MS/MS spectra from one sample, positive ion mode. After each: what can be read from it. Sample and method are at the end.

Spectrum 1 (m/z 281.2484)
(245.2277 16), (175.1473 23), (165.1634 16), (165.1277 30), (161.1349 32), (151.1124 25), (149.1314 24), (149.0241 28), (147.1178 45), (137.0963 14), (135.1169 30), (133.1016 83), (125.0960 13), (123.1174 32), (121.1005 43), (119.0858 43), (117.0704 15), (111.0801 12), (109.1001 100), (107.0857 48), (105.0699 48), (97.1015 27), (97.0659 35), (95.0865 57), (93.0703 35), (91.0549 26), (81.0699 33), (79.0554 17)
Composition C18H33O2+; not identified further. Likely class: Fatty Acyls. (p = 1.00). It comes off at 8.3 min.
Peak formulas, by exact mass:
  m/z 245.2277 C18H29+ (2 H2O lost)
  m/z 165.1634 C12H21+
  m/z 165.1277 C11H17O+
  m/z 151.1124 C10H15O+
  m/z 149.1314 C11H17+
  m/z 147.1178 C11H15+
  m/z 137.0963 C9H13O+
  m/z 135.1169 C10H15+
  m/z 133.1016 C10H13+
  m/z 125.0960 C8H13O+
  m/z 123.1174 C9H15+
  m/z 121.1005 C9H13+
  m/z 119.0858 C9H11+
  m/z 117.0704 C9H9+
  m/z 111.0801 C7H11O+
  m/z 109.1001 C8H13+
  m/z 107.0857 C8H11+
  m/z 105.0699 C8H9+
  m/z 97.1015 C7H13+
  m/z 97.0659 C6H9O+
  m/z 95.0865 C7H11+
  m/z 93.0703 C7H9+
  m/z 91.0549 C7H7+
  m/z 81.0699 C6H9+
  m/z 79.0554 C6H7+

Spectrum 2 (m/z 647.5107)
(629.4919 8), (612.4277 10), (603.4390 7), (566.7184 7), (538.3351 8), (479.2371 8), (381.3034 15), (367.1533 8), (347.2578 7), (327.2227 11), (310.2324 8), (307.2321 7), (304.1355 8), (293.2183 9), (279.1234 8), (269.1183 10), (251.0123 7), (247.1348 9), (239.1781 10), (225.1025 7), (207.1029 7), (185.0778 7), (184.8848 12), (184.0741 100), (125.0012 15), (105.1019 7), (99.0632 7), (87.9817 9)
Fragments are those of a sphingomyelin. Mass fits SM 30:1;O2, C35H71N2O6P, as [M+H]+. It comes off at 8.7 min.
Peak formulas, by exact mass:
  m/z 184.0741 C5H15NO4P+
  m/z 125.0012 C2H6O4P+
  m/z 105.1019 C4H13N2O+

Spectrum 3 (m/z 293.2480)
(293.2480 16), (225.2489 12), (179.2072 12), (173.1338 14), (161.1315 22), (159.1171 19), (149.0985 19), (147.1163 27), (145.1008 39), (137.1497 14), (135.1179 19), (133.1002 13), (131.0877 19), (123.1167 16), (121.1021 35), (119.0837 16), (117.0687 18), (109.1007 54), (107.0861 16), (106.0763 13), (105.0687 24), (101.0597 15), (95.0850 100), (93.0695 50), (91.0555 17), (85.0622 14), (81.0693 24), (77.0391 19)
Ion C19H33O2+, likely [M+H]+ of C19H32O2; structure open. (p = 0.79). It comes off at 8.9 min.
Peak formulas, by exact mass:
  m/z 293.2480 C19H33O2+ (precursor)
  m/z 161.1315 C12H17+
  m/z 159.1171 C12H15+
  m/z 147.1163 C11H15+
  m/z 145.1008 C11H13+
  m/z 135.1179 C10H15+
  m/z 133.1002 C10H13+
  m/z 123.1167 C9H15+
  m/z 121.1021 C9H13+
  m/z 117.0687 C9H9+
  m/z 109.1007 C8H13+
  m/z 107.0861 C8H11+
  m/z 105.0687 C8H9+
  m/z 101.0597 C5H9O2+
  m/z 95.0850 C7H11+
  m/z 93.0695 C7H9+
  m/z 91.0555 C7H7+
  m/z 81.0693 C6H9+
  m/z 77.0391 C6H5+

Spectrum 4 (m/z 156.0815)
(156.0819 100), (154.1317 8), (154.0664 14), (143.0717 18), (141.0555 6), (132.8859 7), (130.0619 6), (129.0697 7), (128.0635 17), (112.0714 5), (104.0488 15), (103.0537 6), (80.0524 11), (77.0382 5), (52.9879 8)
Ion C11H10N+, likely [M+H]+ of C11H9N; structure open. Likely class: Pyridines and derivatives. (p = 0.94). It comes off at 13.4 min.
Possible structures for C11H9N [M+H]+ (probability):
  4-phenylpyridine, c1ccc(-c2ccncc2)cc1: 32%
  not listed: 68%
Peak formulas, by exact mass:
  m/z 156.0819 C11H10N+ (precursor)
  m/z 104.0488 C7H6N+ (C4H4 lost)
  m/z 103.0537 C8H7+ (C3H3N lost)
  m/z 77.0382 C6H5+ (C5H5N lost)

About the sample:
Organism or sample type: Homo sapiens
Instrument: maXis
Method: RPLC positive mode, maXis impact HD
Material: breast milk
Title: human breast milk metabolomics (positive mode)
Keywords: breast milk, prenatal, drugs
